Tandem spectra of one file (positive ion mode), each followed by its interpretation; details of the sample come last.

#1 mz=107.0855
56.965	2
60.896	2
65.039	10	C5H5+
67.055	4	C5H7+
79.054	17	C6H7+
85.007	10
91.054	100	C7H7+
105.070	47
107.085	88	C8H11+ (precursor)
Result: Composition C8H11+; not identified further. Eluted at 333 s.

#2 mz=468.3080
60.081	2
86.096	19	C5H12N+
104.107	88	C5H14NO+
125.000	6	C2H6O4P+
184.073	100	C5H15NO4P+
450.298	5	C22H45NO6P+
468.307	11	C22H47NO7P+ (precursor)
Result: Level 3: LPC 14:0 | C22H46NO7P | [M+H]+. Eluted at 339 s.

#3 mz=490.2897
71.086	2
77.062	2
86.096	16	C5H12N+
104.107	100	C5H14NO+
146.982	21	C2H5NaO4P+
154.152	3
187.788	3
226.804	3
243.060	3
276.116	3
285.242	10	C17H33O3+
307.145	3
431.217	41	C19H37NaO7P+
490.293	6	C22H46NNaO7P+ (precursor)
Result: [M+Na]+ of LPC 14:0, C22H46NO7P; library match, given at the level the spectrum supports. Branching and the place of the chain on the backbone are not determined. Compound class: lysophosphatidylcholine. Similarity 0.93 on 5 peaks. Eluted at 339 s.

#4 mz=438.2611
62.060	49	C2H8NO+
69.070	6	C5H9+
81.070	6	C6H9+
83.086	12	C6H11+
93.070	10	C7H9+
95.085	10	C7H11+
105.070	7	C8H9+
107.085	6	C8H11+
109.101	10	C8H13+
121.101	24	C9H13+
133.101	6	C10H13+
135.117	12	C10H15+
155.010	12	C3H8O5P+
159.117	7	C12H15+
201.164	6	C15H21+
205.196	7
223.207	7
266.247	10
270.728	6
297.242	100	C18H33O3+
327.865	7
389.661	7
Result: Fragments are those of a lysophosphatidylethanolamine. Mass fits LPE 15:1, C20H40NO7P, as [M+H]+. Double-bond position and branching are not determined. Eluted at 341 s.

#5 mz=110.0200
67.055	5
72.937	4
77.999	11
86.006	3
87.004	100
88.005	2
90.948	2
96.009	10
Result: Not annotated. Eluted at 343 s.

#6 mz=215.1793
74.097	1
81.070	5	C6H9+
91.054	1	C7H7+
93.070	5	C7H9+
95.085	10	C7H11+
105.070	8	C8H9+
107.085	11	C8H11+
109.101	6	C8H13+
119.085	10	C9H11+
121.101	11	C9H13+
131.085	4	C10H11+
133.101	15	C10H13+
133.927	1
135.117	2	C10H15+
145.101	11	C11H13+
147.117	4	C11H15+
151.938	6
157.026	1
159.117	15	C12H15+
173.132	7	C13H17+
187.148	2	C14H19+
215.179	100	C16H23+ (precursor)
Result: Composition C16H23+; not identified further. Eluted at 344 s.

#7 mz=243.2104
67.054	2	C5H7+
81.070	15	C6H9+
93.070	2	C7H9+
95.085	15	C7H11+
105.070	3	C8H9+
107.085	11	C8H11+
109.101	3	C8H13+
119.085	6	C9H11+
121.101	8	C9H13+
131.086	2	C10H11+
133.101	11	C10H13+
135.116	12	C10H15+
145.101	3	C11H13+
147.117	15	C11H15+
149.132	11	C11H17+
159.117	5	C12H15+
161.132	8	C12H17+
173.132	8	C13H17+
187.148	13	C14H19+
201.163	3	C15H21+
225.164	5
243.210	100	C18H27+ (precursor)
Result: Composition C18H27+; not identified further. Eluted at 344 s.

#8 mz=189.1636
59.086	1
67.054	2	C5H7+
69.070	2	C5H9+
81.070	18	C6H9+
91.054	3	C7H7+
93.070	10	C7H9+
95.085	30	C7H11+
102.117	1
105.070	12	C8H9+
107.085	18	C8H11+
109.101	10	C8H13+
119.085	17	C9H11+
121.101	4	C9H13+
133.101	34	C10H13+
145.101	2	C11H13+
147.117	23	C11H15+
149.023	7
161.133	12	C12H17+
171.117	2
178.785	1
189.164	100	C14H21+ (precursor)
Result: Composition C14H21+; not identified further. Eluted at 345 s.

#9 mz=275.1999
73.030	6
88.076	7
91.054	6	C7H7+
93.070	12	C7H9+
95.085	33	C7H11+
101.059	8	C5H9O2+
105.070	10	C8H9+
107.085	9	C8H11+
107.904	6
109.101	10	C8H13+
110.985	6
119.085	14	C9H11+
121.101	11	C9H13+
133.101	30	C10H13+
135.117	11	C10H15+
145.101	11	C11H13+
147.116	25	C11H15+
161.133	35	C12H17+
175.149	9	C13H19+
256.266	6
257.189	12
275.201	100	C18H27O2+ (precursor)
Result: Composition C18H27O2+; not identified further. Eluted at 346 s.

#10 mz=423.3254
81.070	48	C6H9+
95.085	88	C7H11+
107.085	56	C8H11+
109.101	43	C8H13+
119.085	41	C9H11+
121.101	49	C9H13+
133.101	33	C10H13+
145.101	35	C11H13+
147.117	53	C11H15+
149.133	31	C11H17+
159.117	40	C12H15+
161.132	52	C12H17+
163.148	31	C12H19+
173.132	41	C13H17+
175.148	65	C13H19+
177.164	43	C13H21+
187.148	73	C14H19+
189.164	42	C14H21+
201.163	46	C15H21+
203.179	39	C15H23+
233.154	27	C15H21O2+
423.324	100	C29H43O2+ (precursor)
Result: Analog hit: Ursolic acid | CC1CCC2(C(=O)O)CCC3(C)C(=CCC4C5(C)CCC(O)C(C)(C)C5CCC43C)C2C1C | [M+H-H2O]+ | delta -16.0313 | -CH4. (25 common, 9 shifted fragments) That gives C29H43O2+. The scaffold is a hypothesis. Eluted at 348 s.

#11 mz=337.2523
93.070	4	C7H9+
95.085	3	C7H11+
96.045	3
107.086	4	C8H11+
109.101	3	C8H13+
111.844	3
121.101	6	C9H13+
209.132	4	C16H17+
211.148	6	C16H19+
213.163	15	C16H21+
223.149	4
229.159	4	C16H21O+
260.984	3
263.180	4	C20H23+
267.211	4	C20H27+
319.242	30	C24H31+
337.253	100	C24H33O+ (precursor)
Result: Ion formula probably C24H33O+. Eluted at 349 s.

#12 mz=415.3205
81.070	8	C6H9+
93.070	10	C7H9+
95.086	12	C7H11+
105.070	10	C8H9+
107.086	14	C8H11+
109.101	12	C8H13+
119.086	58	C9H11+
121.102	11	C9H13+
133.101	11	C10H13+
145.101	25	C11H13+
147.117	15	C11H15+
159.117	16	C12H15+
161.134	12
173.133	27	C13H17+
194.880	8
213.163	9	C16H21+
227.181	9
255.212	10
289.217	15	C19H29O2+
397.310	100	C27H41O2+
398.314	13
415.322	42	C27H43O3+ (precursor)
Result: Composition C27H43O3+; not identified further. Likely class: Steroids and steroid derivatives. Eluted at 350 s.

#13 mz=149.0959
73.929	1
79.054	5	C6H7+
81.070	1	C6H9+
91.054	2	C7H7+
91.914	1
93.070	17	C7H9+
103.054	1	C8H7+
105.033	4	C7H5O+
105.070	7	C8H9+
107.085	1	C8H11+
121.028	3
121.101	15	C9H13+
123.080	2	C8H11O+
149.096	100	C10H13O+ (precursor)
Result: Composition C10H13O+; not identified further. Eluted at 351 s.

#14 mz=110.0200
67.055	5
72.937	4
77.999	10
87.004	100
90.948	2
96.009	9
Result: Unknown. Eluted at 354 s.

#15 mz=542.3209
67.055	9	C5H7+
83.087	4
84.945	4
86.096	36	C5H12N+
104.107	25	C5H14NO+
112.122	5
141.071	5
146.982	100	C2H5NaO4P+
159.171	5
184.074	16
337.275	35
363.177	6
483.249	30	C23H41NaO7P+
Result: Ion C26H50NNaO7P+, likely [M+Na]+ of C26H50NO7P; structure open. Likely class: Glycerophospholipids. Eluted at 355 s.

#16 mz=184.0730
60.081	12	C3H10N+
60.958	2
71.073	2
84.960	3
86.096	64	C5H12N+
98.984	2
118.967	6
120.965	3
125.000	45	C2H6O4P+
184.073	100	C5H15NO4P+ (precursor)
Result: Composition C5H15NO4P+; not identified further. Eluted at 358 s.

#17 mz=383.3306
81.070	10	C6H9+
95.086	7	C7H11+
107.085	8	C8H11+
144.851	7
161.133	8	C12H17+
173.132	11	C13H17+
184.831	7
241.195	12	C18H25+
383.332	100	C27H43O+ (precursor)
Result: Composition C27H43O+; not identified further. Eluted at 361 s.
Candidates, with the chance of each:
3,5-cholestadien-7-one, CC(C)CCCC(C)C1CCC2C3C(=O)C=C4C=CCCC4(C)C3CCC12C as [M+H]+, p=0.17
7alpha,12alpha-dihydroxy-5beta-cholestan-3-one, CC(C)CCCC(C)C1CCC2C3C(O)CC4CC(=O)CCC4(C)C3CC(O)C12C as [M+H-2H2O]+, p=0.04
C=C1CCC(O)CC1=CC=C1CCCC2(C)C(CC=CC(C)C(C)C)CCC12 as [M+H]+, p=0.04
not listed, p=0.75

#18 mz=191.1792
55.055	4	C4H7+
67.054	4	C5H7+
68.939	2
69.070	19	C5H9+
79.054	2
81.070	16	C6H9+
83.086	9	C6H11+
93.070	20	C7H9+
95.085	55	C7H11+
96.089	3
97.101	8	C7H13+
105.070	2
107.086	30	C8H11+
109.101	27	C8H13+
121.101	66	C9H13+
122.104	3
123.116	3	C9H15+
133.065	3
135.117	56	C10H15+
149.132	9	C11H17+
173.132	2
191.179	100	C14H23+ (precursor)
Result: Composition C14H23+; not identified further. Eluted at 362 s.

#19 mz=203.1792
55.055	5	C4H7+
69.070	4	C5H9+
95.085	25	C7H11+
105.070	21	C8H9+
107.085	7	C8H11+
109.101	22	C8H13+
111.968	24
119.086	23	C9H11+
133.101	34	C10H13+
147.117	28	C11H15+
154.162	6
161.132	12	C12H17+
169.788	5
175.147	9	C13H19+
203.180	100	C15H23+ (precursor)
Result: Composition C15H23+; not identified further. Eluted at 363 s.

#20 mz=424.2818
55.055	2
58.065	2
69.070	4	C5H9+
81.070	7	C6H9+
83.086	4	C6H11+
84.081	16	C5H10N+
95.086	8	C7H11+
97.101	2	C7H13+
109.101	4
121.101	2
135.116	2
145.101	4
155.010	3	C3H8O5P+
159.118	3
175.148	3
187.147	2
252.268	100	C17H34N+
253.271	7
270.279	52	C17H36NO+
271.282	3
406.273	18
424.284	14	C20H43NO6P+ (precursor)
Result: Level 3: related to LPE O-16:1, with -CH2 (-14.0157 Da). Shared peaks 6, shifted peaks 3. So [M+H]+ of C20H42NO6P. Suggests one CH2 fewer (demethylated form or lower homolog). The link is tentative. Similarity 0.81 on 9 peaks. Eluted at 365 s.

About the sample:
Sample origin: Rattus
Acquired on: Q Exactive
Preparation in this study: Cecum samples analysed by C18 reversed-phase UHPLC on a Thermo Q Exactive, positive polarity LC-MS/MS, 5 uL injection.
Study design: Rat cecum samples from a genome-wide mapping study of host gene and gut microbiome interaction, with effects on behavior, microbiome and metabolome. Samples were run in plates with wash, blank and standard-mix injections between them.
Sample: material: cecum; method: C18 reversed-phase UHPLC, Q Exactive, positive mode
Project: SEED - Rat Cecum
Tags: SEED, CMI, rat, cecum
